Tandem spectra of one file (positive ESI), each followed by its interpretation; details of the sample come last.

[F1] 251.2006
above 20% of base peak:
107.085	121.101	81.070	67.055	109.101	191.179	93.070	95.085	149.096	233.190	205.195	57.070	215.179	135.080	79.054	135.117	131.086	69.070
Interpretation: Ion formula C16H27O2+; adduct and structure open. Class: Fatty Acyls. It comes off at 4.8 min.
Fragment ions: 57.070 C4H9+; 67.055 C5H7+; 69.070 C5H9+; 79.054 C6H7+; 81.070 C6H9+; 93.070 C7H9+; 95.085 C7H11+; 107.085 C8H11+; 109.101 C8H13+; 121.101 C9H13+; 131.086 C10H11+; 135.080 C9H11O+; 135.117 C10H15+; 149.096 C10H13O+; 191.179 C14H23+ loss of C2H4O2; 205.195 C15H25+ loss of CH2O2; 215.179 C16H23+ loss of 2 H2O; 233.190 C16H25O+ loss of H2O

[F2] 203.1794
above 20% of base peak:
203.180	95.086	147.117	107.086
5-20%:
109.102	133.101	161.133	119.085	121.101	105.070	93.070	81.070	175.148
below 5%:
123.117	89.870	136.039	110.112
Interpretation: Ion formula C15H23+; adduct and structure open. It comes off at 4.8 min.
Fragment ions: 81.070 C6H9+; 93.070 C7H9+; 95.086 C7H11+; 105.070 C8H9+ loss of C7H14; 107.086 C8H11+ loss of C7H12; 109.102 C8H13+ loss of C7H10; 119.085 C9H11+ loss of C6H12; 121.101 C9H13+ loss of C6H10; 123.117 C9H15+ loss of C6H8; 133.101 C10H13+ loss of C5H10; 147.117 C11H15+ loss of C4H8; 161.133 C12H17+ loss of C3H6; 175.148 C13H19+ loss of C2H4; 203.180 C15H23+ (precursor)

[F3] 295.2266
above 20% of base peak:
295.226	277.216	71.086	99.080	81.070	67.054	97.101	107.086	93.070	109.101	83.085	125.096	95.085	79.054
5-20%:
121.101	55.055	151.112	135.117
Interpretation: Ion formula C18H31O3+; adduct and structure open. Class: Fatty Acyls. It comes off at 4.8 min.
Fragment ions: 55.055 C4H7+; 67.054 C5H7+; 71.086 C5H11+; 79.054 C6H7+; 81.070 C6H9+; 83.085 C6H11+; 93.070 C7H9+; 95.085 C7H11+; 97.101 C7H13+; 99.080 C6H11O+; 107.086 C8H11+; 109.101 C8H13+; 121.101 C9H13+; 125.096 C8H13O+; 135.117 C10H15+; 151.112 C10H15O+; 277.216 C18H29O2+ loss of H2O; 295.226 C18H31O3+ (precursor)

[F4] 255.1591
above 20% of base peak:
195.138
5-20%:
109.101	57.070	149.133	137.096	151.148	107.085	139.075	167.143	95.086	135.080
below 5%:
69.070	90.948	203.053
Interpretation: Ion formula C14H23O4+; adduct and structure open. It comes off at 4.8 min.
Fragment ions: 57.070 C4H9+; 69.070 C5H9+; 95.086 C7H11+; 107.085 C8H11+; 109.101 C8H13+; 135.080 C9H11O+; 137.096 C9H13O+; 139.075 C8H11O2+; 149.133 C11H17+; 151.148 C11H19+; 167.143 C11H19O+ loss of C3H4O3; 195.138 C12H19O2+ loss of C2H4O2

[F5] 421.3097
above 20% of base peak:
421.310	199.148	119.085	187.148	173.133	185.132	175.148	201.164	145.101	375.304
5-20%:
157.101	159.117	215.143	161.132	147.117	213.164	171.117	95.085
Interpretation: Ion formula C29H41O2+; adduct and structure open. It comes off at 4.9 min.
Fragment ions: 95.085 C7H11+; 119.085 C9H11+; 145.101 C11H13+; 147.117 C11H15+; 157.101 C12H13+; 159.117 C12H15+; 161.132 C12H17+; 171.117 C13H15+; 173.133 C13H17+; 175.148 C13H19+; 185.132 C14H17+; 187.148 C14H19+; 199.148 C15H19+; 201.164 C15H21+; 213.164 C16H21+; 215.143 C15H19O+; 375.304 C28H39+ loss of CH2O2; 421.310 C29H41O2+ (precursor)

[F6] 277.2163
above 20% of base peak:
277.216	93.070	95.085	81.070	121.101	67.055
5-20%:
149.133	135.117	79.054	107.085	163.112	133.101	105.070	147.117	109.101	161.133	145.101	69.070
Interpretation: Ion formula C18H29O2+; adduct and structure open. It comes off at 4.9 min.
Fragment ions: 67.055 C5H7+; 69.070 C5H9+; 79.054 C6H7+; 81.070 C6H9+; 93.070 C7H9+; 95.085 C7H11+; 105.070 C8H9+; 107.085 C8H11+; 109.101 C8H13+; 121.101 C9H13+; 133.101 C10H13+; 135.117 C10H15+; 145.101 C11H13+; 147.117 C11H15+; 149.133 C11H17+; 161.133 C12H17+; 163.112 C11H15O+; 277.216 C18H29O2+ (precursor)

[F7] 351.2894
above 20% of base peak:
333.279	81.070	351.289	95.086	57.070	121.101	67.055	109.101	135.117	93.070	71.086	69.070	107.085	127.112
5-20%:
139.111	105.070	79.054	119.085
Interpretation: Ion formula C22H39O3+; adduct and structure open. It comes off at 5.0 min.
Fragment ions: 57.070 C4H9+; 67.055 C5H7+; 69.070 C5H9+; 71.086 C5H11+; 79.054 C6H7+; 81.070 C6H9+; 93.070 C7H9+; 95.086 C7H11+; 105.070 C8H9+; 107.085 C8H11+; 109.101 C8H13+; 119.085 C9H11+; 121.101 C9H13+; 127.112 C8H15O+; 135.117 C10H15+; 139.111 C9H15O+; 333.279 C22H37O2+ loss of H2O; 351.289 C22H39O3+ (precursor)

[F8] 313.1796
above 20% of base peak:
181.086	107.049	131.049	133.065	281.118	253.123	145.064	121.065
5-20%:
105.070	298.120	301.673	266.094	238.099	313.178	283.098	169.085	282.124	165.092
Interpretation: Ion formula C20H25O3+; adduct and structure open. It comes off at 5.0 min.
Fragment ions: 105.070 C8H9+; 107.049 C7H7O+; 121.065 C8H9O+; 131.049 C9H7O+; 133.065 C9H9O+; 145.064 C10H9O+; 165.092 C10H13O2+; 169.085 C9H13O3+; 181.086 C10H13O3+; 238.099 C16H14O2+•; 253.123 C17H17O2+ loss of C3H8O; 313.178 C20H25O3+ (precursor)

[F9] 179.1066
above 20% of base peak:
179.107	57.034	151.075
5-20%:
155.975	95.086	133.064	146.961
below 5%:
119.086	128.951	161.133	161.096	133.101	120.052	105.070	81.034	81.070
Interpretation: Ion formula C11H15O2+; adduct and structure open. It comes off at 5.1 min.
Fragment ions: 57.034 C3H5O+; 95.086 C7H11+ loss of C4H4O2; 119.086 C9H11+ loss of C2H4O2; 133.064 C9H9O+ loss of C2H6O; 151.075 C9H11O2+ loss of C2H4; 161.096 C11H13O+ loss of H2O; 179.107 C11H15O2+ (precursor)

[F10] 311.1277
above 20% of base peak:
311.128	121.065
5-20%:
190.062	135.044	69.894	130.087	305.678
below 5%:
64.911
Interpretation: Ion formula C19H19O4+; adduct and structure open. It comes off at 5.1 min.
Fragment ions: 121.065 C8H9O+; 135.044 C8H7O2+; 190.062 C11H10O3+•; 311.128 C19H19O4+ (precursor)
Structure candidates for C19H18O4 [M+H]+, most likely first: 0.17 7-methoxy-2-[2-(3-methoxyphenyl)ethyl]chromen-4-one, COc1cccc(CCc2cc(=O)c3ccc(OC)cc3o2)c1; 0.15 COc1ccc(CCc2cc(=O)c3cc(OC)ccc3o2)cc1; 0.15 COc1cccc(CCc2cc(=O)c3cc(OC)ccc3o2)c1; 0.12 7-methoxy-2-[2-(4-methoxyphenyl)ethyl]chromen-4-one, COc1ccc(CCc2cc(=O)c3ccc(OC)cc3o2)cc1; 0.03 2-[2-[3-(hydroxymethyl)phenyl]ethyl]-6-methoxychromen-4-one, COc1ccc2oc(CCc3cccc(CO)c3)cc(=O)c2c1; 0.38 other

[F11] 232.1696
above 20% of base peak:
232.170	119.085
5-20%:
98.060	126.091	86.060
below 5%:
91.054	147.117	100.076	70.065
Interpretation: Ion formula C15H22NO+; adduct and structure open. It comes off at 5.2 min.
Fragment ions: 86.060 C4H8NO+; 91.054 C7H7+; 98.060 C5H8NO+; 119.085 C9H11+; 126.091 C7H12NO+; 147.117 C11H15+ loss of C4H7NO; 232.170 C15H22NO+ (precursor)

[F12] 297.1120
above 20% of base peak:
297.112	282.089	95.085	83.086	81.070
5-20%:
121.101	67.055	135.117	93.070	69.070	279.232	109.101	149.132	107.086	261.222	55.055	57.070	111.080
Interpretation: Likely formula C18H16O4 ([M+H]+, ion C18H17O4+). It comes off at 5.2 min.
Fragment ions: 55.055 C4H7+; 57.070 C4H9+; 67.055 C5H7+; 69.070 C5H9+; 81.070 C6H9+; 83.086 C6H11+; 93.070 C7H9+; 95.085 C7H11+; 107.086 C8H11+; 111.080 C7H11O+; 282.089 C17H14O4+•; 297.112 C18H17O4+ (precursor)

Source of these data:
Source given for the study: environmental samples
Acquired on: Q Exactive
Method: C18 reversed-phase, positive mode, Q Exactive DDA
Data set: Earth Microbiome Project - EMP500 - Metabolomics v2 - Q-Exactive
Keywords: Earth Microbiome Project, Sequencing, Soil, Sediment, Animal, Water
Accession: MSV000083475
